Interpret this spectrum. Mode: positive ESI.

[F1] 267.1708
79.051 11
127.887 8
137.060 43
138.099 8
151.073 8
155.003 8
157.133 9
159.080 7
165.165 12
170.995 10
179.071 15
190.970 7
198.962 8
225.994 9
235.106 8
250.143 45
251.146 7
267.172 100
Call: Ion formula C14H23N2O3+; adduct and structure open. (p = 0.90). tR 0.9 min.
Candidates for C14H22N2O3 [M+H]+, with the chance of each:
  COc1cc(CCC(=O)NCCCCN)ccc1O: 0.13
  COc1cc(O)cc(CCC(=O)NCCCCN)c1 (in silico): 0.03
  not listed: 0.84
Peaks:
  m/z 137.060 C8H9O2+
  m/z 157.133 C8H17N2O+
  m/z 159.080 C11H11O+
  m/z 165.165 C12H21+
  m/z 179.071 C10H11O3+ loss of C4H12N2
  m/z 250.143 C14H20NO3+ loss of NH3
  m/z 267.172 C14H23N2O3+ precursor

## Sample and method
Species: Homo sapiens
MS platform: impact
Time: day 24
Method: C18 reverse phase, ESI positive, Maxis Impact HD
Extract: ethanol-water (9:1)
Clinical group: healthy
Material: feces
Dataset: Malawi Legume Study
Tags: Stool, metabolomics
Repository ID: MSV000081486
